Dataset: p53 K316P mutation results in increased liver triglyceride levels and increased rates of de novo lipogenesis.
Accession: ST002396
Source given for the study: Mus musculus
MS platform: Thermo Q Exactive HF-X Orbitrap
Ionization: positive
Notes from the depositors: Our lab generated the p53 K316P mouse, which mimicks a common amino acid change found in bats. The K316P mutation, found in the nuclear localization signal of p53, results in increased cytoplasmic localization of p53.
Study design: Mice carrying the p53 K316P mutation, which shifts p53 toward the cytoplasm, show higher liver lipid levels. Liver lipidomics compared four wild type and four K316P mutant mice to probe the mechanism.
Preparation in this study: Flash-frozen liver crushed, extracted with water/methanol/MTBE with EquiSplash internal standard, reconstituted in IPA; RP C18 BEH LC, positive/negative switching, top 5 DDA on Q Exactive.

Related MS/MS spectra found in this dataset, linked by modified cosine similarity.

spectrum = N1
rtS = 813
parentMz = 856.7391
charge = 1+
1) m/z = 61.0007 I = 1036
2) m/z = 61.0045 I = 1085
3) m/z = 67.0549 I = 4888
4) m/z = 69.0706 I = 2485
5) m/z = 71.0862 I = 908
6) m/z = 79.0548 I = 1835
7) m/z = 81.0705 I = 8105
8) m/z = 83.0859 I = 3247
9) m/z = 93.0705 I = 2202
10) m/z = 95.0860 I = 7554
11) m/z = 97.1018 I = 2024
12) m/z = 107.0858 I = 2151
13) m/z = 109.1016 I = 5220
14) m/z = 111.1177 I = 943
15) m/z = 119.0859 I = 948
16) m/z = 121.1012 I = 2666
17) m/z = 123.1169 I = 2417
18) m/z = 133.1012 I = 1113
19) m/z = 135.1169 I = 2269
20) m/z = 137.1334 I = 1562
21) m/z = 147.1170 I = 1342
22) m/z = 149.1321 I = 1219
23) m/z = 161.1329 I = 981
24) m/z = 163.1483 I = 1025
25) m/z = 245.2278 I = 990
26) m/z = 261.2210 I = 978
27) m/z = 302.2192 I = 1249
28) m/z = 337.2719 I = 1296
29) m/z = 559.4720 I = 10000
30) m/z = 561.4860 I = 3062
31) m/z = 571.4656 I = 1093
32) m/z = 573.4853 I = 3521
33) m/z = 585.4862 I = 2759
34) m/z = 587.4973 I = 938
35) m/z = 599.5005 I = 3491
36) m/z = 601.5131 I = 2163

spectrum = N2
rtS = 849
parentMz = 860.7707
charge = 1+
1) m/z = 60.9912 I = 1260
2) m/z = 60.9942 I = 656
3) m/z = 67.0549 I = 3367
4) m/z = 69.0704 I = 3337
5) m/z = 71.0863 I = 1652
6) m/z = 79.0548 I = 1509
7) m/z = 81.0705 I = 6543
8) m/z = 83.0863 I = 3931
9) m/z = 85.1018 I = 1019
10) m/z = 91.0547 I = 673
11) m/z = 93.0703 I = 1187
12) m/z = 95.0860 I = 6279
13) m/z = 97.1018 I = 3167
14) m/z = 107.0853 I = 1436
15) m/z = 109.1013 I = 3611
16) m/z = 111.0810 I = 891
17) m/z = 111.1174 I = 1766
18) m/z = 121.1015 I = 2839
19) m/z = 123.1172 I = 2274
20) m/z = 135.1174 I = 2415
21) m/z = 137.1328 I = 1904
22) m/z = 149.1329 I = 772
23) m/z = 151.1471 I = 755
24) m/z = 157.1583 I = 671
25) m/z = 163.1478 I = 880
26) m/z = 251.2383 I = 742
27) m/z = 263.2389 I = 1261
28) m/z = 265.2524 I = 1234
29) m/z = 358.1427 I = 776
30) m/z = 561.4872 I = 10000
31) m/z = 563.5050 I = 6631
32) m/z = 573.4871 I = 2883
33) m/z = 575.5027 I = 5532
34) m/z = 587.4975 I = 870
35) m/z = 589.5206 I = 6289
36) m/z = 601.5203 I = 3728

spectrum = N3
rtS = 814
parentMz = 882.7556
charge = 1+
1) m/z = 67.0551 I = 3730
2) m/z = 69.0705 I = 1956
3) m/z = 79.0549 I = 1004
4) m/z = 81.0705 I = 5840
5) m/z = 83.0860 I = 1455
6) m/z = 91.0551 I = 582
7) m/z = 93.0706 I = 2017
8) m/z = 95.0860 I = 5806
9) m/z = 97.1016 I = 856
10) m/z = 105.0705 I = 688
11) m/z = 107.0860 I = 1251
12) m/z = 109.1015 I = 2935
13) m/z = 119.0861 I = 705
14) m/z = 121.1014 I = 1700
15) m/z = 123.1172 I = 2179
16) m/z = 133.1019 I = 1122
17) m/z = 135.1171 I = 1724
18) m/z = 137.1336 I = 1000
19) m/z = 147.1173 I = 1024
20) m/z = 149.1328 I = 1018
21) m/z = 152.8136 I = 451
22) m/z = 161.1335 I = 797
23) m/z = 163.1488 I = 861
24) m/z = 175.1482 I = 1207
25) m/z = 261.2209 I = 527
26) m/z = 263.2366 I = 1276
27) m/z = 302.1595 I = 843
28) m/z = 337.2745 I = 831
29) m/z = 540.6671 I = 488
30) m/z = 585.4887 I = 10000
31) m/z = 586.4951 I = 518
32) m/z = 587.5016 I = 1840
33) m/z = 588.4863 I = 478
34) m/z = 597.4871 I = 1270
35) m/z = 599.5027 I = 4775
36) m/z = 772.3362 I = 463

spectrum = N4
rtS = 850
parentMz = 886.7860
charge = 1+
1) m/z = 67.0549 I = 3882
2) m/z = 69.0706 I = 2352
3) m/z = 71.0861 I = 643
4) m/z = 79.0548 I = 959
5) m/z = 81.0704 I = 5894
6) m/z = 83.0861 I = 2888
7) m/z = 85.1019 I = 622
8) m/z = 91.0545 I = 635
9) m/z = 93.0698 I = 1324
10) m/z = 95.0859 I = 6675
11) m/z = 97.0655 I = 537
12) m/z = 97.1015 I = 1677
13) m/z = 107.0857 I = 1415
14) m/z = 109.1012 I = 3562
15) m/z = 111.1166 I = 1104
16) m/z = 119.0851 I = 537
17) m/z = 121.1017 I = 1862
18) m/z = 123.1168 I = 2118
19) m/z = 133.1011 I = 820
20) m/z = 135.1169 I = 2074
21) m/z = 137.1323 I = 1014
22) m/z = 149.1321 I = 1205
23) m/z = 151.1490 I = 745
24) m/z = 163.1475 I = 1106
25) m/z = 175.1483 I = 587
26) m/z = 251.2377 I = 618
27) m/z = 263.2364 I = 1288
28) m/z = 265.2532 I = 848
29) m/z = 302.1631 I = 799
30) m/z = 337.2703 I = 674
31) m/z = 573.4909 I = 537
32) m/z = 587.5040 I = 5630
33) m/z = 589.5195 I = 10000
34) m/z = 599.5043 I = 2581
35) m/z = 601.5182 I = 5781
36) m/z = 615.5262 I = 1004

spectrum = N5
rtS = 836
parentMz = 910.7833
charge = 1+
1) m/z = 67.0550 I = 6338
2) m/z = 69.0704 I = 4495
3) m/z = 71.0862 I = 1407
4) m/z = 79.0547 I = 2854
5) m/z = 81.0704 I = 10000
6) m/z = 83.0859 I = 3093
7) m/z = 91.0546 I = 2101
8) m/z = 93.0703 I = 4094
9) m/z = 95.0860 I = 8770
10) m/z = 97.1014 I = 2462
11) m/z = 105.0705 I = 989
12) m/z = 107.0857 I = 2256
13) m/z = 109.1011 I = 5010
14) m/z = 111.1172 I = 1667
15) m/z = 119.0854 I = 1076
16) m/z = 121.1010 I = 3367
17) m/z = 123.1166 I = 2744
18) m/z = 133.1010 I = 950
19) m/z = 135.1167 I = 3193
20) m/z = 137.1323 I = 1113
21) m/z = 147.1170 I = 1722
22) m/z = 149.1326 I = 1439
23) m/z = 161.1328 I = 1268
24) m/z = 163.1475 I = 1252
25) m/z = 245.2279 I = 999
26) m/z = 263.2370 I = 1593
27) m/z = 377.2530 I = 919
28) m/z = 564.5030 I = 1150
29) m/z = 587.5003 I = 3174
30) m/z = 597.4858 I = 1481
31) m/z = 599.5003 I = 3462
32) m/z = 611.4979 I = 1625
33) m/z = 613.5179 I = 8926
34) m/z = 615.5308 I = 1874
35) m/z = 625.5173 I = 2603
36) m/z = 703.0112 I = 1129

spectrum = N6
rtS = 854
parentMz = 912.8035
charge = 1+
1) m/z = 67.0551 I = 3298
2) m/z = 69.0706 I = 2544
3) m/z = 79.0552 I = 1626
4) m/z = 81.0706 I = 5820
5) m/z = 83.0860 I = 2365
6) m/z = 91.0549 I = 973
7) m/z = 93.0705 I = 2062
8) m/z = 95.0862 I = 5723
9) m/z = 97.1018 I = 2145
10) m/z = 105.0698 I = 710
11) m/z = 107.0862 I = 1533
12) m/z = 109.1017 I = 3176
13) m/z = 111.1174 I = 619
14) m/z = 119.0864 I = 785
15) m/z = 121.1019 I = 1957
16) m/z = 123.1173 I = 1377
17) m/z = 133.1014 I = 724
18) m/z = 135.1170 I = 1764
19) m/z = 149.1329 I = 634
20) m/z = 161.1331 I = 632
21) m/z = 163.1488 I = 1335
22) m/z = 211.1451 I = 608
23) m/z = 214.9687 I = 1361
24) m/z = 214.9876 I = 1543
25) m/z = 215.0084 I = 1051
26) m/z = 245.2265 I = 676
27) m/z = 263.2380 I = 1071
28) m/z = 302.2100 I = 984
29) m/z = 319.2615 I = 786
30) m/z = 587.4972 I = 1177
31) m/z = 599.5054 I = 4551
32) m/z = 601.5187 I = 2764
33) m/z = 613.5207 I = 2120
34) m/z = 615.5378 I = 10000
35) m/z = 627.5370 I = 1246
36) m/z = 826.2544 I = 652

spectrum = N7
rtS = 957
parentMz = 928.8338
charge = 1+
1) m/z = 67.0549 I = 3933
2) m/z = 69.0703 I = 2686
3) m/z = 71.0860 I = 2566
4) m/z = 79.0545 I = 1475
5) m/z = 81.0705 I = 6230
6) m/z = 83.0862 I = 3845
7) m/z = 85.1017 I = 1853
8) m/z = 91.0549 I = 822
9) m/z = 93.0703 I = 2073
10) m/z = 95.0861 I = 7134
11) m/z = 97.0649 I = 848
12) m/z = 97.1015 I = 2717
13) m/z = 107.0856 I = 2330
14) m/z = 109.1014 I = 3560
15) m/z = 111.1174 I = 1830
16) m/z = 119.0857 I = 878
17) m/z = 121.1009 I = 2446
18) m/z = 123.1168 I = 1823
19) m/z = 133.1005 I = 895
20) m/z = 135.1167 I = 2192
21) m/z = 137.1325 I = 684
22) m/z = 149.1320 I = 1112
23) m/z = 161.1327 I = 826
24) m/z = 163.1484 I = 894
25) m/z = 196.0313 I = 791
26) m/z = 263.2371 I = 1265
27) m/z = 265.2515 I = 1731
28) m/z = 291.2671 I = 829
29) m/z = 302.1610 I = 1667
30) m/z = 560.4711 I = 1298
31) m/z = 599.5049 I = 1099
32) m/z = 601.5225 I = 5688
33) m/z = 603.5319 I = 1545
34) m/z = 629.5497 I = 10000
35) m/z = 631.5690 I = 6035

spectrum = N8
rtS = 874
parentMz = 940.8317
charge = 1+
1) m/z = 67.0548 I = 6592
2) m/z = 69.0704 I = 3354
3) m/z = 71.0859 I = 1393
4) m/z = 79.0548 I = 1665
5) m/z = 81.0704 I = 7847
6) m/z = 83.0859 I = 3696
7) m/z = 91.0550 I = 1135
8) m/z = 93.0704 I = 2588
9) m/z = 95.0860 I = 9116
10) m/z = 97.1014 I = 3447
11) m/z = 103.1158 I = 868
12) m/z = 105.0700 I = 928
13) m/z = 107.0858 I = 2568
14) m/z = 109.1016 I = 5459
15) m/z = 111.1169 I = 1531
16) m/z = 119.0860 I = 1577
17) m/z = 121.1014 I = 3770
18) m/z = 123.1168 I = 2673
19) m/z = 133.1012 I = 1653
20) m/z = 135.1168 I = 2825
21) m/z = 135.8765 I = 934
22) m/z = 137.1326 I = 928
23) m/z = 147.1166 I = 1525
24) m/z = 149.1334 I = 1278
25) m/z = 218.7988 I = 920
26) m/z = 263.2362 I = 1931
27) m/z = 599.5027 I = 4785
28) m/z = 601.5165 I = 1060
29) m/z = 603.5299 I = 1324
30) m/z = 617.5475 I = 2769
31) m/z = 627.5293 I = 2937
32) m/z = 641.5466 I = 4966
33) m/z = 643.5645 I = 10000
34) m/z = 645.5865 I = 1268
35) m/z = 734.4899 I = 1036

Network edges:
N7 vs N4: delta m/z 42.0478, +C3H6
N4 vs N3: delta m/z 4.0304, +H4
N5 vs N4: delta m/z 23.9973, +C2
N8 vs N4: delta m/z 54.0457, +C4H6
N4 vs N2: delta m/z 26.0153, +C2H2
N6 vs N4: delta m/z 26.0175, +C2H2
N4 vs N1: delta m/z 30.0469, +C2H6

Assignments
N4: triacylglycerol; TG 53:4; C56H100O6; [M+NH4]+. Sum composition; the individual chains are not resolved.
N7: Level 3: TG 56:4 | C59H106O6 | [M+NH4]+.
N3: Level 3: TG 53:6 | C56H96O6 | [M+NH4]+. Only the total of carbons and double bonds is known.
N5: Ion C58H104NO6+, likely [M+NH4]+ of C58H100O6; structure open.
N8: [M+NH4]+ of TG 57:5, C60H106O6 (rule-based lipid annotation).
N2: triacylglycerol; TG 51:3; C54H98O6; [M+NH4]+. Sum composition; the individual chains are not resolved.
N6: Lipid: TG 55:5 (C58H102O6, [M+NH4]+).
N1: Tentative composition C54H98NO6+.
